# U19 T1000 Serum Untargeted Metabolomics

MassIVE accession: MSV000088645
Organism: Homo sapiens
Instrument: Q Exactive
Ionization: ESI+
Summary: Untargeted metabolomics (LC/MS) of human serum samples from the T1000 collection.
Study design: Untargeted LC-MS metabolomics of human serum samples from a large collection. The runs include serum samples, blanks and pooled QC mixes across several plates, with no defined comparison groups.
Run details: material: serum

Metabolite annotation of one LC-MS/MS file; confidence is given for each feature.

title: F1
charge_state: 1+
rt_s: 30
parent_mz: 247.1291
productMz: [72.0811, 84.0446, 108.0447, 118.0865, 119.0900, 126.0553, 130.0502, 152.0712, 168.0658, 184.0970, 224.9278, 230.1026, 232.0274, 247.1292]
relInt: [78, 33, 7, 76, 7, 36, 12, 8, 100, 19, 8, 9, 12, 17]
label: ["C4H10N+", "C4H6NO+", "C6H6NO+", "C5H12NO2+", null, "C6H8NO2+", "C5H8NO3+", "C8H10NO2+", "C8H10NO3+", "C9H14NO3+", null, "C10H16NO5+", null, "precursor"]
Interpretation: Likely formula C10H18N2O5 ([M+H]+, ion C10H19N2O5+).
Structure candidates for C10H18N2O5 [M+H]+, most likely first: 0.38 gamma-glutamylvaline, CC(C)C(NC(=O)CCC(N)C(=O)O)C(=O)O; 0.16 2-amino-5-[[(1S)-1-carboxybutyl]amino]-5-oxopentanoic acid, CCCC(NC(=O)CCC(N)C(=O)O)C(=O)O; 0.46 something else

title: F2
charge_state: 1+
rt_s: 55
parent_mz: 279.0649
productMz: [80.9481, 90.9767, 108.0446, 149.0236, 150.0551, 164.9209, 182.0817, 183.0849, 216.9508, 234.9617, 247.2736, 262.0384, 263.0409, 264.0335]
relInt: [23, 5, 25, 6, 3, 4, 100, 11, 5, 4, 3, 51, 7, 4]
label: [null, null, "C6H6NO+", "C8H5O3+", null, null, "C9H12NO3+", null, null, null, null, "C9H12NO6S+", null, null]
Interpretation: Composition C9H15N2O6S+; not identified further. This ion alone may not settle the call.

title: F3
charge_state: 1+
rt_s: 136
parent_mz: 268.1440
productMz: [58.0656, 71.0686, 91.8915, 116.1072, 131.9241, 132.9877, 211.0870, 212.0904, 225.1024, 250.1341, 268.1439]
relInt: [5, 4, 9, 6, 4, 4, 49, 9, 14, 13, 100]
label: ["C3H8N+", null, null, null, null, null, "C13H11N2O+", null, "C14H13N2O+", "C16H16N3+", "precursor"]
Interpretation: Likely formula C16H17N3O ([M+H]+, ion C16H18N3O+).
Structure candidates for C16H17N3O [M+H]+, most likely first: 0.17 Oc1cnc2c(c1)Cc1ccccc1C1CNCCN21 (in silico); 0.83 something else

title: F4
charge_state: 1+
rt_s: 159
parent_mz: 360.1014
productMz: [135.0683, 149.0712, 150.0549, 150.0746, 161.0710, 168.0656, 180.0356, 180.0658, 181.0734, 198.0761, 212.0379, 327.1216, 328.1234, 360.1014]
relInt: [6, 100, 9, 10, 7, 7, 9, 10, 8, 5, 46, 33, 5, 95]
label: [null, "C8H9N2O+", "C8H8NO2+", null, "C9H9N2O+", null, null, "C9H10NO3+", null, null, "C9H10NO3S+", "C17H17N3O4+•", null, "precursor"]
Interpretation: Level 3: C17H17N3O4S | [M+H]+ | Omeprazole sulfide 5-carboxylic acid or isomer | COc1ccc2[nH]c(SCc3ncc(C(=O)O)c(OC)c3C)nc2c1

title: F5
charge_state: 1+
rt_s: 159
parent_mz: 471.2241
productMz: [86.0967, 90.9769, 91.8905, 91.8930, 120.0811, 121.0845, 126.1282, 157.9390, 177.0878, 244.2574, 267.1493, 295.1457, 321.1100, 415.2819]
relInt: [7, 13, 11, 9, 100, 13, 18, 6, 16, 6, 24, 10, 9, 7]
label: ["C5H12N+", null, null, null, "C8H10N+", null, "C8H16N+", null, "C6H13N2O4+", null, "C17H19N2O+", null, null, null]
Interpretation: Likely formula C24H30N4O6 ([M+H]+, ion C24H31N4O6+). Class: Polypeptides.
Structure candidates for C24H30N4O6 [M+H]+, most likely first: 0.21 CC(NC(=O)C(CO)NC(=O)C(Cc1ccccc1)NC(=O)C(N)Cc1ccccc1)C(=O)O (in silico); 0.79 something else

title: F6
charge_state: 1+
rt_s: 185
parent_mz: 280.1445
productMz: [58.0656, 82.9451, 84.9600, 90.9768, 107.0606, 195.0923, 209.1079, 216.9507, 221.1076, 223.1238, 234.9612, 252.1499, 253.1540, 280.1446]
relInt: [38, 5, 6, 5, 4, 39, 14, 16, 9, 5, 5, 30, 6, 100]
label: ["C3H8N+", null, null, null, "C6H7N2+", "C13H11N2+", "C14H13N2+", null, "C15H13N2+", "C15H15N2+", null, "C16H18N3+", null, "precursor"]
Interpretation: Likely formula C17H17N3O ([M+H]+, ion C17H18N3O+).
Structure candidates for C17H17N3O [M+H]+, most likely first: 0.50 CN1CCN2c3ncccc3Cc3ccccc3C2C1=O; 0.50 something else

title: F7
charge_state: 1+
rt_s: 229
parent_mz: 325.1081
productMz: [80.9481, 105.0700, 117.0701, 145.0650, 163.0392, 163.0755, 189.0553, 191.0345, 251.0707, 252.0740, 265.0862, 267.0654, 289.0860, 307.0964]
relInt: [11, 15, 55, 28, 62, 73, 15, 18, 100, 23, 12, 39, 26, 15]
label: [null, "C8H9+", "C9H9+", "C10H9O+", "C9H7O3+", "C10H11O2+", "C11H9O3+", "C10H7O4+", "C16H11O3+", null, "C17H13O3+", "C16H11O4+", "C19H13O3+", "C19H15O4+"]
Interpretation: Likely formula C19H16O5 ([M+H]+, ion C19H17O5+).
Structure candidates for C19H16O5 [M+H]+, most likely first: 0.15 R-10-Hydroxywarfarin, CC(=O)C(O)C(c1ccccc1)c1c(O)c2ccccc2oc1=O; 0.04 R-4'-Hydroxywarfarin, CC(=O)CC(c1ccc(O)cc1)c1c(O)c2ccccc2oc1=O; 0.81 something else

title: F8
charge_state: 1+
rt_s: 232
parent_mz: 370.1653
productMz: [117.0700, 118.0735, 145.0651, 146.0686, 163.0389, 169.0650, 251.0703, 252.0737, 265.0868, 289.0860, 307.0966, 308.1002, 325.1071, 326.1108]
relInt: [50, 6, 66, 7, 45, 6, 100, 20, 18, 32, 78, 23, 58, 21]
label: ["C9H9+", null, "C10H9O+", null, "C9H7O3+", "C12H9O+", "C16H11O3+", null, "C17H13O3+", "C19H13O3+", "C19H15O4+", null, "C19H17O5+", null]
Interpretation: Likely formula C21H20O5 ([M+NH4]+, ion C21H24NO5+). Class: Coumarins and derivatives.

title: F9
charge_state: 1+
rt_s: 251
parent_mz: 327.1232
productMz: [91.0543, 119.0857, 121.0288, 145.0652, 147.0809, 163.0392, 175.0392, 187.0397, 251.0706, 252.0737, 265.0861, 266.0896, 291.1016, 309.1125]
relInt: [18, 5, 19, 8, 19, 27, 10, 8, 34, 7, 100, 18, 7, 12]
label: ["C7H7+", "C9H11+", "C7H5O2+", "C10H9O+", "C10H11O+", "C9H7O3+", "C10H7O3+", "C11H7O3+", "C16H11O3+", null, "C17H13O3+", null, "C19H15O3+", "C19H17O4+"]
Interpretation: Composition C19H19O5+; not identified further.

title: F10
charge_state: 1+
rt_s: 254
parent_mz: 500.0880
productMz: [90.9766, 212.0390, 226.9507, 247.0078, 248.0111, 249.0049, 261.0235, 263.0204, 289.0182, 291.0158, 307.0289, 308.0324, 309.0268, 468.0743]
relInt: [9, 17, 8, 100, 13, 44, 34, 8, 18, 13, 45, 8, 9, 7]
label: [null, "C14H9Cl+•", "C6H5Cl2O5+", "C14H9Cl2+", null, "C8H8ClNO6+•", "C15H11Cl2+", null, "C16H11Cl2O+", null, "C16H13Cl2O2+", null, null, null]
Interpretation: Composition C22H24Cl2NO8+; not identified further.

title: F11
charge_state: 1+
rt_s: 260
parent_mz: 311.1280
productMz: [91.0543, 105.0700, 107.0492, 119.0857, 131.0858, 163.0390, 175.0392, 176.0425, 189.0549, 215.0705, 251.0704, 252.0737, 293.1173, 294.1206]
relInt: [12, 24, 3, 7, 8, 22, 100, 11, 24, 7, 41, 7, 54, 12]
label: ["C7H7+", "C8H9+", null, "C9H11+", "C10H11+", "C9H7O3+", "C10H7O3+", null, "C11H9O3+", "C13H11O3+", "C16H11O3+", null, "C19H17O3+", null]
Interpretation: Composition C19H19O4+; not identified further.

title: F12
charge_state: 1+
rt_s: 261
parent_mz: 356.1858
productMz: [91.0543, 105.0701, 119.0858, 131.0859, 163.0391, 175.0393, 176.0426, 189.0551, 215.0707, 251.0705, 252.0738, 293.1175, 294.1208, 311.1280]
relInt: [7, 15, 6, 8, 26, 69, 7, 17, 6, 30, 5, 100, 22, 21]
label: ["C7H7+", "C8H9+", "C9H11+", "C10H11+", "C9H7O3+", "C10H7O3+", null, "C11H9O3+", "C13H11O3+", null, null, "C19H17O3+", null, "C19H19O4+"]
Interpretation: Likely formula C21H22O4 ([M+NH4]+, ion C21H26NO4+).

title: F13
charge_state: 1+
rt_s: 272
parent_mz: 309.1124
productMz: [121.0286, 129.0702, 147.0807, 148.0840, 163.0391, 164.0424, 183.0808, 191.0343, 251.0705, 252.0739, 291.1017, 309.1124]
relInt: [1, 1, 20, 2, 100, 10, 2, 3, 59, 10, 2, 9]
label: [null, null, "C10H11O+", null, "C9H7O3+", null, null, null, "C16H11O3+", null, null, "precursor"]
Interpretation: Composition C19H17O4+; not identified further. Class: Coumarins and derivatives.

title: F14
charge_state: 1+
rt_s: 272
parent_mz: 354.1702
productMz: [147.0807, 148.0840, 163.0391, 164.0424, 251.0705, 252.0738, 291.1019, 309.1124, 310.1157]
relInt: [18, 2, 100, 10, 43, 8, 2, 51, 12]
label: ["C10H11O+", null, "C9H7O3+", null, "C16H11O3+", null, null, "C19H17O4+", null]
Interpretation: Tentative composition C21H24NO4+.

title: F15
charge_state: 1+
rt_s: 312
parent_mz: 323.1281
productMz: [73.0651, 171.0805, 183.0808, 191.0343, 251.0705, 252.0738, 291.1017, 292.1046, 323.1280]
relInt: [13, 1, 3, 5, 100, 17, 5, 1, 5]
label: ["C4H9O+", null, "C13H11O+", "C10H7O4+", "C16H11O3+", null, "C19H15O3+", null, "precursor"]
Interpretation: [M+H]+ of Pyranocoumarin (C20H18O4); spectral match. COC1(C)CC(c2ccccc2)c2c(c3ccccc3oc2=O)O1. Belongs to Phenylpropanoids and polyketides / Coumarins and derivatives.
